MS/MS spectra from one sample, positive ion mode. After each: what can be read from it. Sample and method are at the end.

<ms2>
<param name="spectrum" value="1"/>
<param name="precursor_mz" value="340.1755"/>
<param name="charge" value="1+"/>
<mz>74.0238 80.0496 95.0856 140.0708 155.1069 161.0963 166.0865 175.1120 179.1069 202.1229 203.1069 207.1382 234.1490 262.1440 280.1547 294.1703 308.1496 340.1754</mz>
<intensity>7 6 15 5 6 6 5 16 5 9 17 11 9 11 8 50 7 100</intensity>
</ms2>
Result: Likely formula C17H25NO6 ([M+H]+, ion C17H26NO6+). Confidence 0.98. Eluted at 286 s.
Annotated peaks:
  340.1754 = C17H26NO6+ precursor
  308.1496 = C16H22NO5+ (loss of CH4O)
  294.1703 = C16H24NO4+ (loss of CH2O2)
  280.1547 = C15H22NO4+ (loss of C2H4O2)
  262.1440 = C15H20NO3+ (loss of C2H6O3)
  234.1490 = C14H20NO2+ (loss of C3H6O4)
  207.1382 = C13H19O2+ (loss of C4H7NO4)
  203.1069 = C13H15O2+ (loss of C4H11NO4)
  202.1229 = C13H16NO+ (loss of C4H10O5)
  179.1069 = C11H15O2+ (loss of C6H11NO4)
  175.1120 = C12H15O+ (loss of C5H11NO5)
  166.0865 = C9H12NO2+ (loss of C8H14O4)
  161.0963 = C11H13O+ (loss of C6H13NO5)
  155.1069 = C9H15O2+ (loss of C8H11NO4)
  140.0708 = C7H10NO2+
  95.0856 = C7H11+
  80.0496 = C5H6N+
  74.0238 = C2H4NO2+

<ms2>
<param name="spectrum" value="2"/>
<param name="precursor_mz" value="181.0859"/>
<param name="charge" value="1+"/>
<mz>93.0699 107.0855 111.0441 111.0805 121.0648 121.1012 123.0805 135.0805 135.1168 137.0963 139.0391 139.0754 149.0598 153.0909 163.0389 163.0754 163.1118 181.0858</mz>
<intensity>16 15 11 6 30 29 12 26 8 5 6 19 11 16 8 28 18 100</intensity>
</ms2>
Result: Likely formula C10H12O3 ([M+H]+, ion C10H13O3+). Confidence 0.81. Eluted at 288 s.
Annotated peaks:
  181.0858 = C10H13O3+ precursor
  163.0754 = C10H11O2+ (loss of H2O)
  153.0909 = C9H13O2+ (loss of CO)
  149.0598 = C9H9O2+ (loss of CH4O)
  139.0754 = C8H11O2+ (loss of C2H2O)
  139.0391 = C7H7O3+ (loss of C3H6)
  137.0963 = C9H13O+ (loss of CO2)
  135.0805 = C9H11O+ (loss of CH2O2)
  123.0805 = C8H11O+ (loss of C2H2O2)
  121.0648 = C8H9O+ (loss of C2H4O2)
  111.0805 = C7H11O+ (loss of C3H2O2)
  111.0441 = C6H7O2+ (loss of C4H6O)
  107.0855 = C8H11+ (loss of C2H2O3)
  93.0699 = C7H9+ (loss of C3H4O3)
Candidates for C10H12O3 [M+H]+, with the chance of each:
  COc1ccc(CCC(=O)O)cc1 (10%)
  none of these (90%)

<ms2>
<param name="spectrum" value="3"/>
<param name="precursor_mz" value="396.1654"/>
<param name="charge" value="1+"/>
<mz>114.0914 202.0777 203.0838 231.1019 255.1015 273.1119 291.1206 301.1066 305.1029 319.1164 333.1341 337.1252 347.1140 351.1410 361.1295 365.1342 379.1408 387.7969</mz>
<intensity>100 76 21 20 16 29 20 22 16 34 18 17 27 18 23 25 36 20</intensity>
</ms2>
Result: The ion is C19H26NO8+. Confidence 0.95. Eluted at 279 s.
Annotated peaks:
  333.1341 = C18H21O6+ (loss of CH5NO2)
  305.1029 = C16H17O6+ (loss of C3H9NO2)
  301.1066 = C17H17O5+ (loss of C2H9NO3)
  273.1119 = C16H17O4+ (loss of C3H9NO4)
  255.1015 = C16H15O3+ (loss of C3H11NO5)
  231.1019 = C14H15O3+ (loss of C5H11NO5)

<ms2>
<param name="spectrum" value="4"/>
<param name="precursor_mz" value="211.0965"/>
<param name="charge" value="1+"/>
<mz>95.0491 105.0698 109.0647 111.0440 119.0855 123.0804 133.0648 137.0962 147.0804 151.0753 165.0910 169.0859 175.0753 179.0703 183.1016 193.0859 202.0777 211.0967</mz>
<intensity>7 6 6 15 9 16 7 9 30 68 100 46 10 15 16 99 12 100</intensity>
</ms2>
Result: The ion is C11H15O4+. Confidence 1.00. Eluted at 284 s.
Annotated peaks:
  211.0967 = C11H15O4+ precursor
  193.0859 = C11H13O3+ (loss of H2O)
  183.1016 = C10H15O3+ (loss of CO)
  179.0703 = C10H11O3+ (loss of CH4O)
  175.0753 = C11H11O2+ (loss of 2 H2O)
  169.0859 = C9H13O3+ (loss of C2H2O)
  165.0910 = C10H13O2+ (loss of CH2O2)
  151.0753 = C9H11O2+ (loss of C2H4O2)
  147.0804 = C10H11O+ (loss of CH2O2 + H2O)
  137.0962 = C9H13O+ (loss of C2H2O3)
  133.0648 = C9H9O+ (loss of C2H6O3)
  123.0804 = C8H11O+ (loss of C3H4O3)
  119.0855 = C9H11+ (loss of C2H4O4)
  111.0440 = C6H7O2+ (loss of C5H8O2)
  109.0647 = C7H9O+ (loss of C4H6O3)
  105.0698 = C8H9+ (loss of C3H6O4)
  95.0491 = C6H7O+ (loss of C5H8O3)

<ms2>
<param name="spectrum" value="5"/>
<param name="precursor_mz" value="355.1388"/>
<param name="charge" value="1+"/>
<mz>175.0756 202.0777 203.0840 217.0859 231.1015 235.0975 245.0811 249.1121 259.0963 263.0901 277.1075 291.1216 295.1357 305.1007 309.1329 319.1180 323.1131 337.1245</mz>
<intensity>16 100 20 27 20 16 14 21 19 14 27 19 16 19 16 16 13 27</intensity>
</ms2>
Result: Likely formula C17H22O8 ([M+H]+, ion C17H23O8+). Confidence 0.93. Eluted at 283 s.
Annotated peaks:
  323.1131 = C16H19O7+ (loss of CH4O)
  319.1180 = C17H19O6+ (loss of 2 H2O)
  309.1329 = C16H21O6+ (loss of CH2O2)
  277.1075 = C15H17O5+ (loss of C2H6O3)
  259.0963 = C15H15O4+ (loss of C2H8O4)
  249.1121 = C14H17O4+ (loss of C3H6O4)
  245.0811 = C14H13O4+ (loss of C3H10O4)
  235.0975 = C13H15O4+ (loss of C4H8O4)
  231.1015 = C14H15O3+ (loss of C3H8O5)
  217.0859 = C13H13O3+ (loss of C4H10O5)
  175.0756 = C11H11O2+ (loss of C6H12O6)

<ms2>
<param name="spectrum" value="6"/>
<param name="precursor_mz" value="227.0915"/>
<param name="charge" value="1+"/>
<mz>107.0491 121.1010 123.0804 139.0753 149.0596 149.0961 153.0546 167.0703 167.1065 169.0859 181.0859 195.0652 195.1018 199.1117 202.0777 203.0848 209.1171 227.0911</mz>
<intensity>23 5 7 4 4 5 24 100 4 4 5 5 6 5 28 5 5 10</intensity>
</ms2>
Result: The ion is C11H15O5+. Confidence 1.00. Eluted at 288 s.
Annotated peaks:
  227.0911 = C11H15O5+ precursor
  195.0652 = C10H11O4+ (loss of CH4O)
  181.0859 = C10H13O3+ (loss of CH2O2)
  169.0859 = C9H13O3+ (loss of C2H2O2)
  167.0703 = C9H11O3+ (loss of C2H4O2)
  153.0546 = C8H9O3+ (loss of C3H6O2)
  149.0961 = C10H13O+ (loss of CH2O4)
  149.0596 = C9H9O2+ (loss of C2H6O3)
  139.0753 = C8H11O2+ (loss of C3H4O3)
  123.0804 = C8H11O+ (loss of C3H4O4)
  121.1010 = C9H13+ (loss of C2H2O5)
  107.0491 = C7H7O+ (loss of C4H8O4)

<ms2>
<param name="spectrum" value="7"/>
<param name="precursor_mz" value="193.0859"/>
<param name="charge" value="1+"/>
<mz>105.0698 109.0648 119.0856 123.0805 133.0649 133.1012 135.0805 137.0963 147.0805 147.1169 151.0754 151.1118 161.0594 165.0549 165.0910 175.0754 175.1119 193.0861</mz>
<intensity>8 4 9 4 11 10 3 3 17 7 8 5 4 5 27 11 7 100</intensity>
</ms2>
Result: The ion is C11H13O3+. Confidence 1.00. Possibly an in-source product of scan 4. Eluted at 286 s.
Annotated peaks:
  193.0861 = C11H13O3+ precursor
  175.0754 = C11H11O2+ (loss of H2O)
  165.0910 = C10H13O2+ (loss of CO)
  165.0549 = C9H9O3+ (loss of C2H4)
  161.0594 = C10H9O2+ (loss of CH4O)
  151.0754 = C9H11O2+ (loss of C2H2O)
  147.0805 = C10H11O+ (loss of CH2O2)
  137.0963 = C9H13O+ (loss of C2O2)
  135.0805 = C9H11O+ (loss of C2H2O2)
  133.0649 = C9H9O+ (loss of C2H4O2)
  123.0805 = C8H11O+ (loss of C3H2O2)
  119.0856 = C9H11+ (loss of C2H2O3)
  109.0648 = C7H9O+ (loss of C4H4O2)
  105.0698 = C8H9+ (loss of C3H4O3)

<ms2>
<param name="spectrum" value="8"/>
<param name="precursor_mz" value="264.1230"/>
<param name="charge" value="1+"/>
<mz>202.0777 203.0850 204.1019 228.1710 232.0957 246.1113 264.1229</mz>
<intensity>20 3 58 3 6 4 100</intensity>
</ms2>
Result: The ion is C14H18NO4+. Confidence 1.00. Eluted at 291 s.
Annotated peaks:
  264.1229 = C14H18NO4+ precursor
  204.1019 = C12H14NO2+ (loss of C2H4O2)

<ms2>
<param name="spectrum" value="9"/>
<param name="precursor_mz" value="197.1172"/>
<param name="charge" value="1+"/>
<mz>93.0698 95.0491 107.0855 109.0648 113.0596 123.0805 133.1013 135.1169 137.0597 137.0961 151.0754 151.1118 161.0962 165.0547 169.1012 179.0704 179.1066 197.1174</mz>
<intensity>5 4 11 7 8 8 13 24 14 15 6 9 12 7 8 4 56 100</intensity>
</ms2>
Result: Formula C11H16O3, ion [M+H]+. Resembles Loliolide (CC1(C)CC(O)CC2(C)OC(=O)C=C12) but not peak for peak; possibly an isomer. Eluted at 278 s.
Annotated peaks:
  197.1174 = C11H17O3+ precursor
  179.1066 = C11H15O2+ (loss of H2O)
  161.0962 = C11H13O+ (loss of 2 H2O)
  151.1118 = C10H15O+ (loss of CH2O2)
  151.0754 = C9H11O2+ (loss of C2H6O)
  137.0961 = C9H13O+ (loss of C2H4O2)
  137.0597 = C8H9O2+ (loss of C3H8O)
  135.1169 = C10H15+ (loss of CH2O3)
  133.1013 = C10H13+ (loss of CH2O2 + H2O)
  123.0805 = C8H11O+ (loss of C3H6O2)
  113.0596 = C6H9O2+ (loss of C5H8O)
  109.0648 = C7H9O+ (loss of C4H8O2)
  107.0855 = C8H11+ (loss of C3H6O3)
  95.0491 = C6H7O+ (loss of C5H10O2)
  93.0698 = C7H9+ (loss of C4H8O3)

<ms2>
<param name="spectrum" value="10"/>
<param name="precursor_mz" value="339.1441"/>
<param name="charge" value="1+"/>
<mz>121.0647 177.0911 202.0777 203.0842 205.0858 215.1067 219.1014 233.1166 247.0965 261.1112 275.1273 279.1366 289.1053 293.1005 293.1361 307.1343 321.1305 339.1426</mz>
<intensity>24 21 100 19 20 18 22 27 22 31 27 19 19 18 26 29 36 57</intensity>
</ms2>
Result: Likely formula C17H22O7 ([M+H]+, ion C17H23O7+). Confidence 0.92. Eluted at 275 s.
Annotated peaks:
  339.1426 = C17H23O7+ precursor
  275.1273 = C16H19O4+ (loss of CH2O2 + H2O)
  261.1112 = C15H17O4+ (loss of C2H6O3)
  247.0965 = C14H15O4+ (loss of C3H8O3)
  233.1166 = C14H17O3+ (loss of C3H6O4)
  219.1014 = C13H15O3+ (loss of C4H8O4)
  215.1067 = C14H15O2+ (loss of C3H8O5)
  205.0858 = C12H13O3+ (loss of C5H10O4)
  177.0911 = C11H13O2+ (loss of C6H10O5)
  121.0647 = C8H9O+

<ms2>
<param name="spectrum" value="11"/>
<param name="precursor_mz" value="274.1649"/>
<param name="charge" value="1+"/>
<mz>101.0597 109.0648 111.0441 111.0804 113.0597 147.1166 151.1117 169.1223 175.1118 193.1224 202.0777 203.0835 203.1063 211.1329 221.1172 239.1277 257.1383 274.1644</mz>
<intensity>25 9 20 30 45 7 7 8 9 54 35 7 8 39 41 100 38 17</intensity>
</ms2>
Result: The ion is C13H24NO5+. Confidence 1.00. Eluted at 278 s.
Annotated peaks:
  274.1644 = C13H24NO5+ precursor
  257.1383 = C13H21O5+ (loss of NH3)
  239.1277 = C13H19O4+ (loss of H2O + NH3)
  221.1172 = C13H17O3+ (loss of 2 H2O + NH3)
  211.1329 = C12H19O3+ (loss of CH5NO2)
  203.1063 = C13H15O2+ (loss of H9NO3)
  193.1224 = C12H17O2+ (loss of CH7NO3)
  175.1118 = C12H15O+ (loss of CH9NO4)
  169.1223 = C10H17O2+ (loss of C3H7NO3)
  151.1117 = C10H15O+ (loss of C3H9NO4)
  147.1166 = C11H15+ (loss of C2H9NO5)
  113.0597 = C6H9O2+ (loss of C7H15NO3)
  111.0804 = C7H11O+ (loss of C6H13NO4)
  111.0441 = C6H7O2+ (loss of C7H17NO3)
  109.0648 = C7H9O+ (loss of C6H15NO4)
  101.0597 = C5H9O2+ (loss of C8H15NO3)

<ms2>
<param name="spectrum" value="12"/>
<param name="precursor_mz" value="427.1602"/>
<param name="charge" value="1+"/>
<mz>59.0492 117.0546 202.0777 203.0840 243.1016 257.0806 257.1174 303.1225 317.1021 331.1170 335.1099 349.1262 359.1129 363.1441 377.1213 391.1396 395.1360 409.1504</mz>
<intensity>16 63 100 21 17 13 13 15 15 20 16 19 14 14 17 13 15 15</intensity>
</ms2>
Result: The ion is C20H27O10+. Confidence 0.97. Eluted at 281 s.
Annotated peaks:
  409.1504 = C20H25O9+ (loss of H2O)
  391.1396 = C20H23O8+ (loss of 2 H2O)
  363.1441 = C19H23O7+ (loss of CH2O2 + H2O)
  359.1129 = C19H19O7+ (loss of CH8O3)
  331.1170 = C18H19O6+ (loss of C2H8O4)
  317.1021 = C17H17O6+ (loss of C3H10O4)
  303.1225 = C17H19O5+ (loss of C3H8O5)
  257.1174 = C16H17O3+ (loss of C4H10O7)
  243.1016 = C15H15O3+ (loss of C5H12O7)
  117.0546 = C5H9O3+
  59.0492 = C3H7O+

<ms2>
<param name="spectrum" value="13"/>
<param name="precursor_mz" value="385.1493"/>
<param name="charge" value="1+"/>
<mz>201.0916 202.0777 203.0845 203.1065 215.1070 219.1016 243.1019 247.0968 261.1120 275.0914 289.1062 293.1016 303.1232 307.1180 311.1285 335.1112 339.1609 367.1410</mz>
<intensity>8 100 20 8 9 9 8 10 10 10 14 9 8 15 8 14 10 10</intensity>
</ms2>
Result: Best ion formula, uncertain: C18H25O9+. Confidence 0.72. Eluted at 283 s.
Annotated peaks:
  307.1180 = C16H19O6+ (loss of C2H6O3)
  303.1232 = C17H19O5+ (loss of CH6O4)
  293.1016 = C15H17O6+ (loss of C3H8O3)
  289.1062 = C16H17O5+ (loss of C2H8O4)
  275.0914 = C15H15O5+ (loss of C3H10O4)
  261.1120 = C15H17O4+ (loss of C3H8O5)
  247.0968 = C14H15O4+ (loss of C4H10O5)
  243.1019 = C15H15O3+ (loss of C3H10O6)
  219.1016 = C13H15O3+ (loss of C5H10O6)
  215.1070 = C14H15O2+ (loss of C4H10O7)
  203.1065 = C13H15O2+ (loss of C5H10O7)
  201.0916 = C13H13O2+ (loss of C5H12O7)

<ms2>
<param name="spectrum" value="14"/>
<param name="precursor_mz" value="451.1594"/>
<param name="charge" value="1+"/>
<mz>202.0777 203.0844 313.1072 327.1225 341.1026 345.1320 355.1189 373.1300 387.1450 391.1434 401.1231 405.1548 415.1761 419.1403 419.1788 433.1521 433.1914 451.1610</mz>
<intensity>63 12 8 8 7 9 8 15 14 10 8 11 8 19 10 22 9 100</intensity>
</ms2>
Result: The ion is C22H27O10+. Confidence 0.91. Eluted at 288 s.
Annotated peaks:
  451.1610 = C22H27O10+ precursor
  405.1548 = C21H25O8+ (loss of CH2O2)
  401.1231 = C21H21O8+ (loss of CH6O2)
  387.1450 = C21H23O7+ (loss of CH2O2 + H2O)
  341.1026 = C19H17O6+ (loss of C3H10O4)
  327.1225 = C19H19O5+ (loss of C3H8O5)
  313.1072 = C18H17O5+ (loss of C4H10O5)

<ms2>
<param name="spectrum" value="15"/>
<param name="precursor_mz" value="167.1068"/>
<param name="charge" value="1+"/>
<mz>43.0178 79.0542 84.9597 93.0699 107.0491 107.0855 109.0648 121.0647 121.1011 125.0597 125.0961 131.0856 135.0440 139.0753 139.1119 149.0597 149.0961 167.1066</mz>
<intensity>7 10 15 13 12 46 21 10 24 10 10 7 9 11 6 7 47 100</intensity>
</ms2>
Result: The ion is C10H15O2+. Confidence 1.00. Eluted at 278 s.
Annotated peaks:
  167.1066 = C10H15O2+ precursor
  149.0961 = C10H13O+ (loss of H2O)
  139.1119 = C9H15O+ (loss of CO)
  139.0753 = C8H11O2+ (loss of C2H4)
  131.0856 = C10H11+ (loss of 2 H2O)
  125.0961 = C8H13O+ (loss of C2H2O)
  125.0597 = C7H9O2+ (loss of C3H6)
  121.1011 = C9H13+ (loss of CH2O2)
  121.0647 = C8H9O+ (loss of C2H6O)
  109.0648 = C7H9O+ (loss of C3H6O)
  107.0855 = C8H11+ (loss of C2H4O2)
  107.0491 = C7H7O+ (loss of C3H8O)
  93.0699 = C7H9+ (loss of C3H6O2)
  79.0542 = C6H7+ (loss of C4H8O2)
  43.0178 = C2H3O+ (loss of C8H12O)

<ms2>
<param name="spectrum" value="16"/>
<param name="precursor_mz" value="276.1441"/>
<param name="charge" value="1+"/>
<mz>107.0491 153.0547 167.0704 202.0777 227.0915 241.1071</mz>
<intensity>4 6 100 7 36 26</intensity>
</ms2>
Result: The ion is C12H22NO6+. Confidence 1.00. Eluted at 287 s.
Annotated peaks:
  241.1071 = C12H17O5+ (loss of H2O + NH3)
  227.0915 = C11H15O5+ (loss of CH7NO)
  167.0704 = C9H11O3+ (loss of C3H11NO3)
  107.0491 = C7H7O+ (loss of C5H15NO5)

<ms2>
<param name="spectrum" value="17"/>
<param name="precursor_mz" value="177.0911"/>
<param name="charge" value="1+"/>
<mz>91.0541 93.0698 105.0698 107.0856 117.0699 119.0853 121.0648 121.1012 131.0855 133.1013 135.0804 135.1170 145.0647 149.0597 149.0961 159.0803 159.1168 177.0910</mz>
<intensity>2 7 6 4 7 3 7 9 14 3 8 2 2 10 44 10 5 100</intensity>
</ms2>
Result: The ion is C11H13O2+. Confidence 1.00. Eluted at 282 s.
Annotated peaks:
  177.0910 = C11H13O2+ precursor
  159.0803 = C11H11O+ (loss of H2O)
  149.0961 = C10H13O+ (loss of CO)
  149.0597 = C9H9O2+ (loss of C2H4)
  145.0647 = C10H9O+ (loss of CH4O)
  135.0804 = C9H11O+ (loss of C2H2O)
  133.1013 = C10H13+ (loss of CO2)
  131.0855 = C10H11+ (loss of CH2O2)
  121.1012 = C9H13+ (loss of C2O2)
  121.0648 = C8H9O+ (loss of C3H4O)
  119.0853 = C9H11+ (loss of C2H2O2)
  117.0699 = C9H9+ (loss of C2H4O2)
  107.0856 = C8H11+ (loss of C3H2O2)
  105.0698 = C8H9+ (loss of C3H4O2)
  93.0698 = C7H9+ (loss of C4H4O2)
  91.0541 = C7H7+ (loss of C4H6O2)

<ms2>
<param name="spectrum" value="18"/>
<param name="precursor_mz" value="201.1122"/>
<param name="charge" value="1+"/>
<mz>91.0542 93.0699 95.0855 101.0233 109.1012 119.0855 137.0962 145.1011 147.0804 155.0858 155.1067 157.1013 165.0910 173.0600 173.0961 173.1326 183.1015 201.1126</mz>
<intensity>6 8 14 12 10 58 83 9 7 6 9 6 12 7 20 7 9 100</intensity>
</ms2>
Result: The ion is C10H17O4+. Confidence 1.00. Eluted at 275 s.
Annotated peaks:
  201.1126 = C10H17O4+ precursor
  183.1015 = C10H15O3+ (loss of H2O)
  165.0910 = C10H13O2+ (loss of 2 H2O)
  155.1067 = C9H15O2+ (loss of CH2O2)
  147.0804 = C10H11O+ (loss of 3 H2O)
  137.0962 = C9H13O+ (loss of CH2O2 + H2O)
  119.0855 = C9H11+ (loss of CH6O4)
  109.1012 = C8H13+ (loss of C2H4O4)
  101.0233 = C4H5O3+ (loss of C6H12O)
  95.0855 = C7H11+ (loss of C3H6O4)
  93.0699 = C7H9+ (loss of C3H8O4)
  91.0542 = C7H7+ (loss of C3H10O4)

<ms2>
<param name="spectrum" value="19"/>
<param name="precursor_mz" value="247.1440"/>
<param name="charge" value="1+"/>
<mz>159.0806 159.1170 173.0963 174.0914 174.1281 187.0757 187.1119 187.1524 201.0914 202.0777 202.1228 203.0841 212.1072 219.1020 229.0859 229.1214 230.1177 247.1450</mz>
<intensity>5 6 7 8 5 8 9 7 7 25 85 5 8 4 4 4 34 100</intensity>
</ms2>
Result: The ion is C14H19N2O2+. Confidence 1.00. Eluted at 276 s.
Annotated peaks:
  247.1450 = C14H19N2O2+ precursor
  230.1177 = C14H16NO2+ (loss of NH3)
  212.1072 = C14H14NO+ (loss of H2O + NH3)
  202.1228 = C13H16NO+ (loss of CH3NO)
  201.0914 = C13H13O2+ (loss of CH6N2)
  187.1119 = C13H15O+ (loss of CH4N2O)
  187.0757 = C12H11O2+ (loss of C2H8N2)
  174.1281 = C12H16N+ (loss of C2H3NO2)
  174.0914 = C11H12NO+ (loss of C3H7NO)
  173.0963 = C12H13O+ (loss of C2H6N2O)
  159.1170 = C12H15+ (loss of C2H4N2O2)
  159.0806 = C11H11O+ (loss of C3H8N2O)

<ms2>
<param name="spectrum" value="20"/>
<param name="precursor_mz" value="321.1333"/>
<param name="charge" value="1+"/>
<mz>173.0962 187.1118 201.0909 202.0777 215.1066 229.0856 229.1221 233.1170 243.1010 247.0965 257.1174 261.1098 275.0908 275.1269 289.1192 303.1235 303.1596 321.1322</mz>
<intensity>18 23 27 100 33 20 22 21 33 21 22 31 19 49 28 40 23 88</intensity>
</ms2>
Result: Likely formula C17H20O6 ([M+H]+, ion C17H21O6+). Confidence 0.94. Eluted at 278 s.
Annotated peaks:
  321.1322 = C17H21O6+ precursor
  303.1235 = C17H19O5+ (loss of H2O)
  275.1269 = C16H19O4+ (loss of CH2O2)
  275.0908 = C15H15O5+ (loss of C2H6O)
  257.1174 = C16H17O3+ (loss of CH2O2 + H2O)
  247.0965 = C14H15O4+ (loss of C3H6O2)
  243.1010 = C15H15O3+ (loss of C2H6O3)
  233.1170 = C14H17O3+ (loss of C3H4O3)
  229.1221 = C15H17O2+ (loss of C2H4O4)
  229.0856 = C14H13O3+ (loss of C3H8O3)
  215.1066 = C14H15O2+ (loss of C3H6O4)
  201.0909 = C13H13O2+ (loss of C4H8O4)
  187.1118 = C13H15O+ (loss of C4H6O5)
  173.0962 = C12H13O+ (loss of C5H8O5)

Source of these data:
Listed for the study as a whole: Synechococcus, environmental samples
Acquired on: Orbitrap Exploris 480
Method: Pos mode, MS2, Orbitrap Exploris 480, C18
Material: DOM extract with medium algal extract (15 ug)
Data set: DOM Interlab Ring Trial LCMS - Lab 26
